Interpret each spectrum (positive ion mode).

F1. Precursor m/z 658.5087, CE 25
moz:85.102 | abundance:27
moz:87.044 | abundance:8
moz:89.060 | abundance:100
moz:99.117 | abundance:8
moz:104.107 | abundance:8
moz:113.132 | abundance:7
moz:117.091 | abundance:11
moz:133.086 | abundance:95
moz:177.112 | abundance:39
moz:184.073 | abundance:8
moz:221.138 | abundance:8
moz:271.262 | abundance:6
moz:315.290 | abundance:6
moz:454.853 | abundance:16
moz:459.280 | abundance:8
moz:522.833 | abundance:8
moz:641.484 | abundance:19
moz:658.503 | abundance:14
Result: Composition C33H72NO11+; not identified further. Class: Organooxygen compounds. Retention time: 106 s.
Peaks: 658.503 C33H72NO11+ precursor; 641.484 C33H69O11+ loss of NH3; 459.280 C20H43O11+; 315.290 C19H39O3+; 221.138 C10H21O5+; 177.112 C8H17O4+; 133.086 C6H13O3+; 117.091 C6H13O2+; 113.132 C8H17+; 99.117 C7H15+; 89.060 C4H9O2+; 87.044 C4H7O2+; 85.102 C6H13+

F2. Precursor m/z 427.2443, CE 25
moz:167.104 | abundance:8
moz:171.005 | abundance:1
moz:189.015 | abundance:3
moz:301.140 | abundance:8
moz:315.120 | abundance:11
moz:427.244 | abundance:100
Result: C24H36NaO5+; most likely C24H36O5 as [M+Na]+. No structure assigned. Class: Benzene and substituted derivatives. Retention time: 106 s.
Peaks: 427.244 C24H36NaO5+ precursor; 315.120 C16H20NaO5+; 301.140 C16H22NaO4+; 189.015 C8H6NaO4+; 167.104 C8H16NaO2+
Possible structures for C24H36O5 [M+Na]+ (probability): CCCCC(CC)COC(=O)c1ccccc1C(=O)OCC(CC)CCC(C)=O (in silico) (0.08); 2-O-octanoyl 1-O-octyl benzene-1,2-dicarboxylate, CCCCCCCCOC(=O)c1ccccc1C(=O)OC(=O)CCCCCCC (0.05); other (0.87)

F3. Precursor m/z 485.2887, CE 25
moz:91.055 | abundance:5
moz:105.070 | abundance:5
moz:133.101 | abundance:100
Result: [M+H]+ of C29H40O6; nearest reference CCCc1ccc(C2OC(C(O)CO)C3OC(c4ccc(CCC)cc4)OC(CCC)C3O2)cc1, or a close isomer. (Benzenoids / Benzene and substituted derivatives). Retention time: 106 s.
Peaks: 133.101 C10H13+; 105.070 C8H9+; 91.055 C7H7+

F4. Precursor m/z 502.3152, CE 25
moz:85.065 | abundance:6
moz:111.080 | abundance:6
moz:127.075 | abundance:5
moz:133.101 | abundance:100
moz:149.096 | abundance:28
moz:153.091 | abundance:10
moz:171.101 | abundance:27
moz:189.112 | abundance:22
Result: [M+NH4]+ of C29H40O6; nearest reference CCCc1ccc(C2OC(C(O)CO)C3OC(c4ccc(CCC)cc4)OC(CCC)C3O2)cc1, or a close isomer. Retention time: 107 s.
Peaks: 189.112 C9H17O4+; 171.101 C9H15O3+; 153.091 C9H13O2+; 149.096 C10H13O+; 133.101 C10H13+; 85.065 C5H9O+

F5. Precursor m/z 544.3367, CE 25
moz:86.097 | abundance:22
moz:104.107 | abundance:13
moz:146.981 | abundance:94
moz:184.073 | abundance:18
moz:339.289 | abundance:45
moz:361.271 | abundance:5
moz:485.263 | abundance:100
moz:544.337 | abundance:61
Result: C26H52NNaO7P+; most likely C26H52NO7P as [M+Na]+. No structure assigned. Retention time: 107 s.
Peaks: 544.337 C26H52NNaO7P+ precursor; 485.263 C23H43NaO7P+ loss of C3H9N; 361.271 C21H38NaO3+; 339.289 C21H39O3+; 146.981 C2H5NaO4P+; 104.107 C5H14NO+; 86.097 C5H12N+

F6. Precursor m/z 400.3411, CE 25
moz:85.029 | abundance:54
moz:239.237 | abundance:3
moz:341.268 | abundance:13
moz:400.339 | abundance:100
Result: Level 3: CAR 16:0 | C23H45NO4 | [M+H]+. Retention time: 107 s.
Peaks: 400.339 C23H46NO4+ precursor; 341.268 C20H37O4+ loss of C3H9N; 239.237 C16H31O+; 85.029 C4H5O2+

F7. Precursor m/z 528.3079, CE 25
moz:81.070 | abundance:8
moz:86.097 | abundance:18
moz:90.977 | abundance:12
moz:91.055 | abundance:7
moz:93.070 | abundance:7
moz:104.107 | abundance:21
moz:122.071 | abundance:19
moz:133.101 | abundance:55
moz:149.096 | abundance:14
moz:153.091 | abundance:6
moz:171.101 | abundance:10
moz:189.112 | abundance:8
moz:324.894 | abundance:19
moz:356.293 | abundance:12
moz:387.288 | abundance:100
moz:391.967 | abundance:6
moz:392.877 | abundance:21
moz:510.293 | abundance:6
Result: LPE 22:5, C27H46NO7P, [M+H]+; lysophosphatidylethanolamine by its class-specific fragments. The chain is known only by its carbons and double bonds. Retention time: 108 s.
Peaks: 189.112 C9H17O4+; 171.101 C9H15O3+; 153.091 C9H13O2+; 149.096 C10H13O+; 133.101 C10H13+; 93.070 C7H9+; 91.055 C7H7+; 81.070 C6H9+

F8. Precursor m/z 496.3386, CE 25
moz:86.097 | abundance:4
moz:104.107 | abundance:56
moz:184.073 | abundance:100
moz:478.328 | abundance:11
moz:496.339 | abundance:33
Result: lysophosphatidylcholine; LPC 16:0; C24H50NO7P; [M+H]+. Retention time: 109 s.
Peaks: 496.339 C24H51NO7P+ precursor; 478.328 C24H49NO6P+ loss of H2O; 184.073 C5H15NO4P+; 104.107 C5H14NO+; 86.097 C5H12N+

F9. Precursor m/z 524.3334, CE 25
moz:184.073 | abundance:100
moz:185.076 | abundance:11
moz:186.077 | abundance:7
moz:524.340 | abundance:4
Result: C25H51NO8P+; most likely C25H50NO8P as [M+H]+. No structure assigned. Class: Glycerophospholipids. Retention time: 109 s.
Peaks: 524.340 C25H51NO8P+ precursor; 184.073 C5H15NO4P+

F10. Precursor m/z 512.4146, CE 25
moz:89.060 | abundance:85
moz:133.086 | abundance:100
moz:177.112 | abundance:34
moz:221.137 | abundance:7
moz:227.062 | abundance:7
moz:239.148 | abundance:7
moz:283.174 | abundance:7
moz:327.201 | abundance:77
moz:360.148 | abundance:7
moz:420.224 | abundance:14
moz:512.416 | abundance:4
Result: C26H58NO8+; most likely C26H54O8 as [M+NH4]+. No structure assigned. Class: Organooxygen compounds. Retention time: 110 s.
Peaks: 512.416 C26H58NO8+ precursor; 327.201 C14H31O8+; 177.112 C8H17O4+; 133.086 C6H13O3+; 89.060 C4H9O2+
Possible structures for C26H54O8 [M+NH4]+ (probability): Dodecylheptaglycol, CCCCCCCCCCCCOCCOCCOCCOCCOCCOCCOCCO (0.30); CCCCCCCCCCC(C)OCCOCCOCCOCCOCCOCCOCCO (in silico) (0.05); other (0.65)

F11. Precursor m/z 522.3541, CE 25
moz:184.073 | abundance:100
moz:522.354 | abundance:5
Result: Composition C26H53NO7P+; not identified further. Retention time: 112 s.
Peaks: 522.354 C26H53NO7P+ precursor; 184.073 C5H15NO4P+

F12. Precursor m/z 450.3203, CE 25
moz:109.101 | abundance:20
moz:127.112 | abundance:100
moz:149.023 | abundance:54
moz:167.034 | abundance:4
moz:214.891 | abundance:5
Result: Tentative composition C26H44NO5+. Class: Benzene and substituted derivatives. Retention time: 112 s.
Peaks: 167.034 C8H7O4+; 149.023 C8H5O3+; 127.112 C8H15O+; 109.101 C8H13+

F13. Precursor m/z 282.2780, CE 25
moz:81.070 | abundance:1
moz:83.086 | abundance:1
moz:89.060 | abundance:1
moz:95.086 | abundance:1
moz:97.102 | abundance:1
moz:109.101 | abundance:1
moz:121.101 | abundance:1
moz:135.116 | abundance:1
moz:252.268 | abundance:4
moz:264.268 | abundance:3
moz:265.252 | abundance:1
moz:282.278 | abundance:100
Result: Composition C18H36NO+; not identified further. May be an in-source fragment. Retention time: 112 s.
Peaks: 282.278 C18H36NO+ precursor; 265.252 C18H33O+ loss of NH3; 264.268 C18H34N+ loss of H2O; 252.268 C17H34N+ loss of CH2O; 135.116 C10H15+; 121.101 C9H13+; 109.101 C8H13+; 97.102 C7H13+; 95.086 C7H11+; 83.086 C6H11+; 81.070 C6H9+

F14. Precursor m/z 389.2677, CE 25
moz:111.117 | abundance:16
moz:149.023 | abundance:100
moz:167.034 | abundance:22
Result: Composition C24H37O4+; not identified further. Class: Benzene and substituted derivatives. Retention time: 112 s.
Peaks: 167.034 C8H7O4+; 149.023 C8H5O3+; 111.117 C8H15+

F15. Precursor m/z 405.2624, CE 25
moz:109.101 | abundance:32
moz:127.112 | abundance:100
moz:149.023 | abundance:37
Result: C24H37O5+; most likely C24H36O5 as [M+H]+. No structure assigned. Class: Benzene and substituted derivatives. Retention time: 112 s.
Peaks: 149.023 C8H5O3+; 127.112 C8H15O+; 109.101 C8H13+

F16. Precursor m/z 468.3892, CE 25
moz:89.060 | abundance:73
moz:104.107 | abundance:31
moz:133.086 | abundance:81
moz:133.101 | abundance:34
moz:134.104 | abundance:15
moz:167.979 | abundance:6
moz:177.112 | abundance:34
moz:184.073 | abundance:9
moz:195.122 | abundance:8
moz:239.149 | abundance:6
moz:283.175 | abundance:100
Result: Composition C24H54NO7+; not identified further. Class: Organooxygen compounds. Retention time: 112 s.
Peaks: 283.175 C12H27O7+; 239.149 C10H23O6+; 195.122 C8H19O5+; 133.101 C10H13+

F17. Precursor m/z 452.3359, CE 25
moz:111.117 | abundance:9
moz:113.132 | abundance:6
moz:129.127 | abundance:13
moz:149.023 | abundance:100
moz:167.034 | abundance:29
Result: C26H46NO5+; most likely C26H42O5 as [M+NH4]+. No structure assigned. Class: Benzene and substituted derivatives. Retention time: 113 s.
Peaks: 167.034 C8H7O4+; 149.023 C8H5O3+; 129.127 C8H17O+; 113.132 C8H17+; 111.117 C8H15+

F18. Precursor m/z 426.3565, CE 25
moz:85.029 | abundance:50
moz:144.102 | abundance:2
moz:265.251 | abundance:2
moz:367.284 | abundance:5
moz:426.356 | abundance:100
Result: Lipid CAR 18:1 (C25H47NO4, [M+H]+), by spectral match. Retention time: 113 s.
Peaks: 426.356 C25H48NO4+ precursor; 367.284 C22H39O4+ loss of C3H9N; 144.102 C7H14NO2+; 85.029 C4H5O2+

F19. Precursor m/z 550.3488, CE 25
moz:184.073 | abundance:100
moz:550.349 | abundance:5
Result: Composition C27H53NO8P+; not identified further. Retention time: 113 s.
Peaks: 550.349 C27H53NO8P+ precursor; 184.073 C5H15NO4P+
Possible structures for C27H53NO8P [M+H]+ (probability): CCCCCCCCC=CCCCCCCCC(=O)OC(COC=O)COP(=O)(O)OCC[N+](C)(C)C (0.07); CCCCCCCCC=CCCCCCCCC(=O)OCC(COP(=O)(O)OCC[N+](C)(C)C)OC=O (0.06); other (0.87)

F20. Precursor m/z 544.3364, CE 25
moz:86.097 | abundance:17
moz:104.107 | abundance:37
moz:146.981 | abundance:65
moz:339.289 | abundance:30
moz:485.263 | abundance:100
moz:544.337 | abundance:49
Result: C26H52NNaO7P+; most likely C26H52NO7P as [M+Na]+. No structure assigned. Retention time: 113 s.
Peaks: 544.337 C26H52NNaO7P+ precursor; 485.263 C23H43NaO7P+ loss of C3H9N; 339.289 C21H39O3+; 146.981 C2H5NaO4P+; 104.107 C5H14NO+; 86.097 C5H12N+

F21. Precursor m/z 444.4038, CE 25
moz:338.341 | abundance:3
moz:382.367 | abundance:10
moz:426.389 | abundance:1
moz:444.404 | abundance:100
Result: Composition C26H54NO4+; not identified further. Retention time: 114 s.
Peaks: 444.404 C26H54NO4+ precursor; 382.367 C24H48NO2+ loss of C2H6O2; 338.341 C22H44NO+
Possible structures for C26H53NO4 [M+H]+ (probability): CCCCCCCCC=CCCCCCCCCN(CCOCCO)CCOCCO (0.17); other (0.83)

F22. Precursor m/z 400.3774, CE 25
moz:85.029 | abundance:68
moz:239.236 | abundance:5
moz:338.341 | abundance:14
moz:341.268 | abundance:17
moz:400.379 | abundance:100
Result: Composition C24H50NO3+; not identified further. Retention time: 115 s.
Peaks: 400.379 C24H50NO3+ precursor; 338.341 C22H44NO+ loss of C2H6O2; 239.236 C16H31O+; 85.029 C4H5O2+
Possible structures for C24H49NO3 [M+H]+ (probability): CCCCCCCCC=CCCCCCCCCN(CCO)CCOCCO (0.20); N,N-bis(2-hydroxyethyl)icosanamide, CCCCCCCCCCCCCCCCCCCC(=O)N(CCO)CCO (0.05); other (0.75)

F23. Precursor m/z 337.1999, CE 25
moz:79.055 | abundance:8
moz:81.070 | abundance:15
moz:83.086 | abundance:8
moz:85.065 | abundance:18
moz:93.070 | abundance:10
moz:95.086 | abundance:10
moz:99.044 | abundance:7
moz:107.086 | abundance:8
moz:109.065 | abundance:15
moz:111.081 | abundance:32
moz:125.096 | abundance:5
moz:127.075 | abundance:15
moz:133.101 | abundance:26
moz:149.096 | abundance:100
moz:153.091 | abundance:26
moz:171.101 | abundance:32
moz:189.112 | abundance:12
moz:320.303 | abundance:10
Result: Composition C19H29O5+; not identified further. May be an in-source fragment. Retention time: 115 s.
Peaks: 189.112 C9H17O4+; 171.101 C9H15O3+; 153.091 C9H13O2+; 149.096 C10H13O+; 133.101 C10H13+; 127.075 C7H11O2+; 125.096 C8H13O+; 111.081 C7H11O+; 109.065 C7H9O+; 107.086 C8H11+; 99.044 C5H7O2+; 95.086 C7H11+; 93.070 C7H9+; 85.065 C5H9O+; 83.086 C6H11+; 81.070 C6H9+; 79.055 C6H7+

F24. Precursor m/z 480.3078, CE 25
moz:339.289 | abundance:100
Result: LPE 18:1, C23H46NO7P, [M+H]+; lysophosphatidylethanolamine by its class-specific fragments. Retention time: 115 s.
Peaks: 339.289 C21H39O3+

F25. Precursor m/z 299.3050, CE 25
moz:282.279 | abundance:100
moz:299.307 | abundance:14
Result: Unknown. Retention time: 116 s.

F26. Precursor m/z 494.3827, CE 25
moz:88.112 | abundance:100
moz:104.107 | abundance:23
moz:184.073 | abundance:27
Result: The ion is best explained as C29H52NO5+. Retention time: 116 s.
Peaks: 184.073 C9H12O4+•; 104.107 C5H14NO+; 88.112 C5H14N+

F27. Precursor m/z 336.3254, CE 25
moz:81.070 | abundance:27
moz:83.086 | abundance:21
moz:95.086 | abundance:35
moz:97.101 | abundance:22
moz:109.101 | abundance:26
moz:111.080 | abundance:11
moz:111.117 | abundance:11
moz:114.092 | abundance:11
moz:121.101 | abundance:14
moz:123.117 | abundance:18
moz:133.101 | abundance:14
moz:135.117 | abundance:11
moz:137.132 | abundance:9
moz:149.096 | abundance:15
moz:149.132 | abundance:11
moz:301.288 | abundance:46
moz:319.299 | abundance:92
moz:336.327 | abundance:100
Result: Composition C22H42NO+; not identified further. Retention time: 118 s.
Peaks: 336.327 C22H42NO+ precursor; 319.299 C22H39O+ loss of NH3; 301.288 C22H37+ loss of H2O + NH3; 149.132 C11H17+; 149.096 C10H13O+; 137.132 C10H17+; 135.117 C10H15+; 133.101 C10H13+; 123.117 C9H15+; 121.101 C9H13+; 114.092 C6H12NO+; 111.117 C8H15+; 111.080 C7H11O+; 109.101 C8H13+; 97.101 C7H13+; 95.086 C7H11+; 83.086 C6H11+; 81.070 C6H9+

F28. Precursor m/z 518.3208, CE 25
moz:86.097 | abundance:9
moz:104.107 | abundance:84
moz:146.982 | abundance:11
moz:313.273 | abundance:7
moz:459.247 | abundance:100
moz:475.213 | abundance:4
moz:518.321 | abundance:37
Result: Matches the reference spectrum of LPC 16:0: C24H50NO7P, ion [M+Na]+. Class: lysophosphatidylcholine. Retention time: 118 s.
Peaks: 518.321 C24H50NNaO7P+ precursor; 459.247 C21H41NaO7P+ loss of C3H9N; 313.273 C19H37O3+; 146.982 C2H5NaO4P+; 104.107 C5H14NO+; 86.097 C5H12N+

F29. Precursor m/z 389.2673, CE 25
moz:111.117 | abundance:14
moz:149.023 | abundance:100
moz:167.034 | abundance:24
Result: Composition C24H37O4+; not identified further. Class: Benzene and substituted derivatives. Retention time: 119 s.
Peaks: 167.034 C8H7O4+; 149.023 C8H5O3+; 111.117 C8H15+

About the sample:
Source: Homo sapiens
MS platform: ABI Sciex 6600 TripleTOF
Material: Cultured cells
Genotype: wild type
Strain: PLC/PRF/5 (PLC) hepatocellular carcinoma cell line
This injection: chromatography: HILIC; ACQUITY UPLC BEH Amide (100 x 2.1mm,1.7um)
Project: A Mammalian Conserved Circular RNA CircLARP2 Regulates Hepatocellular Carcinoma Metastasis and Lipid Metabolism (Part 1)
